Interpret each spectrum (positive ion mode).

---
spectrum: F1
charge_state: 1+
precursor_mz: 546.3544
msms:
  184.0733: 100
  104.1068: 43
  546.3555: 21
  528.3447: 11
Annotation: Level 3: LPC 20:3 | C28H52NO7P | [M+H]+. Observed at 441 s.
Assigned peaks: 104.1068 = C5H14NO+ | 184.0733 = C5H15NO4P+ | 528.3447 = C28H51NO6P+ | 546.3555 = C28H53NO7P+ (precursor)

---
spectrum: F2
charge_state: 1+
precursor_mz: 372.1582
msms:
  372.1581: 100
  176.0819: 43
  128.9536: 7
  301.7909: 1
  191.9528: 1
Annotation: Best structure, with high confidence: Trazodone, O=c1n(CCCN2CCN(c3cccc(Cl)c3)CC2)nc2ccccn12 (C19H22ClN5O, [M+H]+). Estimated probability 0.97. Observed at 236 s.
Ranked candidates for C19H22ClN5O [M+H]+: Trazodone, O=c1n(CCCN2CCN(c3cccc(Cl)c3)CC2)nc2ccccn12, p=0.97 | other, p=0.03
Assigned peaks: 176.0819 = C9H10N3O+ (piece *CCCn1nc2ccccn2c1=O) | 372.1581 = C19H23ClN5O+ (precursor)

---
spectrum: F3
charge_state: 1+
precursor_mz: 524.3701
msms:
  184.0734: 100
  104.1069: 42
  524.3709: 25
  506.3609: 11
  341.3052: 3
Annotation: [M+H]+ of LPC 18:0, C26H54NO7P (rule-based lipid annotation). Observed at 565 s.
Assigned peaks: 104.1069 = C5H14NO+ | 184.0734 = C5H15NO4P+ | 506.3609 = C26H53NO6P+ | 524.3709 = C26H55NO7P+ (precursor)

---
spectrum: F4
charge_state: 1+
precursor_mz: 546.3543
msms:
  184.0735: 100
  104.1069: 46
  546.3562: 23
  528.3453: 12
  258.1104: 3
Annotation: Lipid: LPC 20:3 (C28H52NO7P, [M+H]+). Observed at 431 s.
Assigned peaks: 104.1069 = C5H14NO+ | 184.0735 = C5H15NO4P+ | 528.3453 = C28H51NO6P+ | 546.3562 = C28H53NO7P+ (precursor)

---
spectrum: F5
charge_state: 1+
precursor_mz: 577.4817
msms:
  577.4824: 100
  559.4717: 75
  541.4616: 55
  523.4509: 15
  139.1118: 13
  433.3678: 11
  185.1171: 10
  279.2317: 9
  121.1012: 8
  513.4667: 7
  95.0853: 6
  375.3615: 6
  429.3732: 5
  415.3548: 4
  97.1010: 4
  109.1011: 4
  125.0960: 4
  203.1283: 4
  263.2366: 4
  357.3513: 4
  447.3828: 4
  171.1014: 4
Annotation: Ion formula C36H65O5+; adduct and structure open. Estimated probability 0.99. Observed at 514 s.
Assigned peaks: 95.0853 = C7H11+ | 97.1010 = C7H13+ | 109.1011 = C8H13+ | 121.1012 = C9H13+ | 125.0960 = C8H13O+ | 139.1118 = C9H15O+ | 171.1014 = C9H15O3+ | 185.1171 = C10H17O3+ | 203.1283 = C10H19O4+ | 263.2366 = C18H31O+ | 279.2317 = C18H31O2+ | 357.3513 = C26H45+ | 375.3615 = C26H47O+ | 415.3548 = C28H47O2+ | 429.3732 = C29H49O2+ | 433.3678 = C28H49O3+ | 447.3828 = C29H51O3+ | 513.4667 = C35H61O2+ | 523.4509 = C36H59O2+ | 541.4616 = C36H61O3+ | 559.4717 = C36H63O4+ | 577.4824 = C36H65O5+ (precursor)

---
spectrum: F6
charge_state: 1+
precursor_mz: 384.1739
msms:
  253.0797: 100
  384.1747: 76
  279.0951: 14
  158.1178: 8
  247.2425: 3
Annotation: Best structure, with high confidence: Quetiapine, OCCOCCN1CCN(C2=Nc3ccccc3Sc3ccccc32)CC1 (C21H25N3O2S, [M+H]+). Likely class: Benzothiazepines. Estimated probability 0.93. Observed at 234 s.
Ranked candidates for C21H25N3O2S [M+H]+: Quetiapine, OCCOCCN1CCN(C2=Nc3ccccc3Sc3ccccc32)CC1, p=0.93 | other, p=0.07
Assigned peaks: 158.1178 = C8H16NO2+ | 253.0797 = C15H13N2S+ | 279.0951 = C17H15N2S+ | 384.1747 = C21H26N3O2S+ (precursor)

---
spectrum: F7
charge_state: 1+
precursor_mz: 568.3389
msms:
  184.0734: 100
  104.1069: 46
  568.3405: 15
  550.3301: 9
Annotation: LPC 22:6, C30H50NO7P, [M+H]+; lysophosphatidylcholine by its class-specific fragments. Observed at 394 s.
Assigned peaks: 104.1069 = C5H14NO+ | 184.0734 = C5H15NO4P+ | 550.3301 = C30H49NO6P+ | 568.3405 = C30H51NO7P+ (precursor)

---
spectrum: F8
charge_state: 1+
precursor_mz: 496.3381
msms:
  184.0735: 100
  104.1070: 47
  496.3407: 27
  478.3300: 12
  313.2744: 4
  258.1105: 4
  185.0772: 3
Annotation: Level 3: LPC 16:0 | C24H50NO7P | [M+H]+. Observed at 447 s.
Assigned peaks: 104.1070 = C5H14NO+ | 184.0735 = C5H15NO4P+ | 478.3300 = C24H49NO6P+ | 496.3407 = C24H51NO7P+ (precursor)

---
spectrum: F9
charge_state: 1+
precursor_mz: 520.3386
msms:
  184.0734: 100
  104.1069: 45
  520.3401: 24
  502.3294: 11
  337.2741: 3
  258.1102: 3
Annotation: LPC 18:2, C26H50NO7P, [M+H]+; lysophosphatidylcholine by its class-specific fragments. Observed at 420 s.
Assigned peaks: 104.1069 = C5H14NO+ | 184.0734 = C5H15NO4P+ | 502.3294 = C26H49NO6P+ | 520.3401 = C26H51NO7P+ (precursor)

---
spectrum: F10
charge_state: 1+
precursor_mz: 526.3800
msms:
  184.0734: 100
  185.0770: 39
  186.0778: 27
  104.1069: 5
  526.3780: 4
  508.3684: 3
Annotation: Not annotated. Observed at 526 s.

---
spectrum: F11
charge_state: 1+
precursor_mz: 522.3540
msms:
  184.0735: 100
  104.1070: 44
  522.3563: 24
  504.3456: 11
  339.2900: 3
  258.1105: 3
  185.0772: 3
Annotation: Fragments are those of a lysophosphatidylcholine. Mass fits LPC 18:1, C26H52NO7P, as [M+H]+. Observed at 459 s.
Assigned peaks: 104.1070 = C5H14NO+ | 184.0735 = C5H15NO4P+ | 504.3456 = C26H51NO6P+ | 522.3563 = C26H53NO7P+ (precursor)

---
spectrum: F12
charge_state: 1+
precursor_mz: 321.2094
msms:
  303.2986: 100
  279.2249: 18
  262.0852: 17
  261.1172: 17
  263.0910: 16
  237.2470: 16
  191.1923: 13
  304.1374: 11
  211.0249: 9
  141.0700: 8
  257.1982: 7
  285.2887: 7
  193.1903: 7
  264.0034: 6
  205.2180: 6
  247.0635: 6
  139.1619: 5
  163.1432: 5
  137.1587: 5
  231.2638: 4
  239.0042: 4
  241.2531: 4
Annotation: No annotation. Observed at 569 s.

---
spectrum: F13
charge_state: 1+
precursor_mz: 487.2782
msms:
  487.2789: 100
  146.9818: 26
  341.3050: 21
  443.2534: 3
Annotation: C23H45NaO7P+; most likely C23H45O7P as [M+Na]+. No structure assigned. Estimated probability 0.90. Observed at 551 s.
Ranked candidates for C23H45O7P [M+Na]+: CCCCCCCCCCCCCCCCCC(=O)OCC(O)COP1(=O)OCCO1 (in silico), p=0.19 | other, p=0.81
Assigned peaks: 146.9818 = C2H5NaO4P+ | 341.3050 = C21H41O3+ | 487.2789 = C23H45NaO7P+ (precursor)

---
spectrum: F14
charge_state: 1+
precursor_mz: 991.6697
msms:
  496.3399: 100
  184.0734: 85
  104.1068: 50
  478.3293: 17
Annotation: Ion formula C48H101N2O14P2+; adduct and structure open. Estimated probability 0.99. Observed at 456 s.
Assigned peaks: 104.1068 = C5H14NO+ | 184.0734 = C5H15NO4P+

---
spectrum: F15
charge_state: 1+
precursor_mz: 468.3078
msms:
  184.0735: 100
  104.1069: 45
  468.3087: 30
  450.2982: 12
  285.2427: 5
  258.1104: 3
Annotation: LPC 14:0, C22H46NO7P, [M+H]+; lysophosphatidylcholine by its class-specific fragments. The spectrum gives chain length, not branching or attachment site. Observed at 369 s.
Assigned peaks: 104.1069 = C5H14NO+ | 184.0735 = C5H15NO4P+ | 285.2427 = C17H33O3+ | 450.2982 = C22H45NO6P+ | 468.3087 = C22H47NO7P+ (precursor)

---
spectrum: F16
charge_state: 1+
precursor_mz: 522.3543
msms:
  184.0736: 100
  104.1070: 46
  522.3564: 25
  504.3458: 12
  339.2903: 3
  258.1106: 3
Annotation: Fragments are those of a lysophosphatidylcholine. Mass fits LPC 18:1, C26H52NO7P, as [M+H]+. The chain is known only by its carbons and double bonds. Observed at 480 s.
Assigned peaks: 104.1070 = C5H14NO+ | 184.0736 = C5H15NO4P+ | 504.3458 = C26H51NO6P+ | 522.3564 = C26H53NO7P+ (precursor)

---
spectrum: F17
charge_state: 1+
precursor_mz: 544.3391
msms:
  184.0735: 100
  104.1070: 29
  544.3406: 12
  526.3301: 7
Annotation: Fragments are those of a lysophosphatidylcholine. Mass fits LPC 20:4, C28H50NO7P, as [M+H]+. Observed at 395 s.
Assigned peaks: 104.1070 = C5H14NO+ | 184.0735 = C5H15NO4P+ | 526.3301 = C28H49NO6P+ | 544.3406 = C28H51NO7P+ (precursor)

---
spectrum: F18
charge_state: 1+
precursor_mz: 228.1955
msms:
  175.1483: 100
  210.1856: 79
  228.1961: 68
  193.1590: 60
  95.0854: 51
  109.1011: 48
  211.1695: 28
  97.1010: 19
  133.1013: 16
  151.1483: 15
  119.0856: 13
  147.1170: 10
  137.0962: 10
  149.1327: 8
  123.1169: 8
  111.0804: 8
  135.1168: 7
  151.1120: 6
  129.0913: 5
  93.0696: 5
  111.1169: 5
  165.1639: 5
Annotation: Ion formula C13H26NO2+; adduct and structure open. Likely class: Fatty Acyls. Estimated probability 1.00. Observed at 585 s.
Assigned peaks: 93.0696 = C7H9+ | 95.0854 = C7H11+ | 97.1010 = C7H13+ | 109.1011 = C8H13+ | 111.0804 = C7H11O+ | 111.1169 = C8H15+ | 119.0856 = C9H11+ | 123.1169 = C9H15+ | 129.0913 = C7H13O2+ | 133.1013 = C10H13+ | 135.1168 = C10H15+ | 147.1170 = C11H15+ | 149.1327 = C11H17+ | 151.1120 = C10H15O+ | 151.1483 = C11H19+ | 165.1639 = C12H21+ | 175.1483 = C13H19+ | 193.1590 = C13H21O+ | 210.1856 = C13H24NO+ | 211.1695 = C13H23O2+ | 228.1961 = C13H26NO2+ (precursor)

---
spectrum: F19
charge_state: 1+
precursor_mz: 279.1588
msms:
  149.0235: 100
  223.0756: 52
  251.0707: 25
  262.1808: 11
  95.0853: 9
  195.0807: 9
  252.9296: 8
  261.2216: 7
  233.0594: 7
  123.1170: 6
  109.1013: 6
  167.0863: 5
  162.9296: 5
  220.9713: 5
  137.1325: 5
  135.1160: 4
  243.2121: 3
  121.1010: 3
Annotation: C16H23O4+; most likely C16H22O4 as [M+H]+. No structure assigned. Estimated probability 0.90. Observed at 279 s.
Ranked candidates for C16H22O4 [M+H]+: Dibutyl phthalate, CCCCOC(=O)c1ccccc1C(=O)OCCCC, p=0.11 | Diisobutyl phthalate, CC(C)COC(=O)c1ccccc1C(=O)OCC(C)C, p=0.04 | other, p=0.85
Assigned peaks: 95.0853 = C7H11+ | 109.1013 = C8H13+ | 123.1170 = C9H15+ | 137.1325 = C10H17+ | 149.0235 = C8H5O3+ | 167.0863 = C13H11+ | 195.0807 = C14H11O+

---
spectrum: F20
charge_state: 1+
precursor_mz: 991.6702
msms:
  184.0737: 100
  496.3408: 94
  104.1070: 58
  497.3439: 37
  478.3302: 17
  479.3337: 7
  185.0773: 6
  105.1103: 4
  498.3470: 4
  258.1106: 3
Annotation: Ion formula C48H101N2O14P2+; adduct and structure open. Likely class: Glycerophospholipids. Estimated probability 0.98. Observed at 447 s.
Assigned peaks: 104.1070 = C5H14NO+ | 184.0737 = C5H15NO4P+

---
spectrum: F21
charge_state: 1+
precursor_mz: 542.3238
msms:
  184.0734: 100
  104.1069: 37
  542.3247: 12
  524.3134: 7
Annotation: lysophosphatidylcholine; LPC 20:5; C28H48NO7P; [M+H]+. Observed at 350 s.
Assigned peaks: 104.1069 = C5H14NO+ | 184.0734 = C5H15NO4P+ | 524.3134 = C28H47NO6P+ | 542.3247 = C28H49NO7P+ (precursor)

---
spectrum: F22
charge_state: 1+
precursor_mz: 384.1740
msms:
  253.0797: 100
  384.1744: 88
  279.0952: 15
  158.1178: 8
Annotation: Best structure, with high confidence: Quetiapine, OCCOCCN1CCN(C2=Nc3ccccc3Sc3ccccc32)CC1 (C21H25N3O2S, [M+H]+). Estimated probability 0.93. Observed at 223 s.
Ranked candidates for C21H25N3O2S [M+H]+: Quetiapine, OCCOCCN1CCN(C2=Nc3ccccc3Sc3ccccc32)CC1, p=0.93 | other, p=0.07
Assigned peaks: 158.1178 = C8H16NO2+ | 253.0797 = C15H13N2S+ | 279.0952 = C17H15N2S+ | 384.1744 = C21H26N3O2S+ (precursor)

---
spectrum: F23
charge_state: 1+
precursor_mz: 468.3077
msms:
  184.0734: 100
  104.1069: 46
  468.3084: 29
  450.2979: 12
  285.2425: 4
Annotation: LPC 14:0, C22H46NO7P, [M+H]+; lysophosphatidylcholine by its class-specific fragments. Observed at 377 s.
Assigned peaks: 104.1069 = C5H14NO+ | 184.0734 = C5H15NO4P+ | 285.2425 = C17H33O3+ | 450.2979 = C22H45NO6P+ | 468.3084 = C22H47NO7P+ (precursor)

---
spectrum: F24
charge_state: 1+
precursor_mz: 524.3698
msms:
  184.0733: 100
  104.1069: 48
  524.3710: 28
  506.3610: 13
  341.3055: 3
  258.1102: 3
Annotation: Level 3: LPC 18:0 | C26H54NO7P | [M+H]+. Branching and the place of the chain on the backbone are not determined. Observed at 554 s.
Assigned peaks: 104.1069 = C5H14NO+ | 184.0733 = C5H15NO4P+ | 506.3610 = C26H53NO6P+ | 524.3710 = C26H55NO7P+ (precursor)

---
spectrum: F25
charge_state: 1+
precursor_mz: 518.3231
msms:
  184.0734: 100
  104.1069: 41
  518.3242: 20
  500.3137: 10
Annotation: Lipid: LPC 18:3 (C26H48NO7P, [M+H]+). Observed at 365 s.
Assigned peaks: 104.1069 = C5H14NO+ | 184.0734 = C5H15NO4P+ | 500.3137 = C26H47NO6P+ | 518.3242 = C26H49NO7P+ (precursor)

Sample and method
Mass spectrometer: LTQ Velos ETD
Run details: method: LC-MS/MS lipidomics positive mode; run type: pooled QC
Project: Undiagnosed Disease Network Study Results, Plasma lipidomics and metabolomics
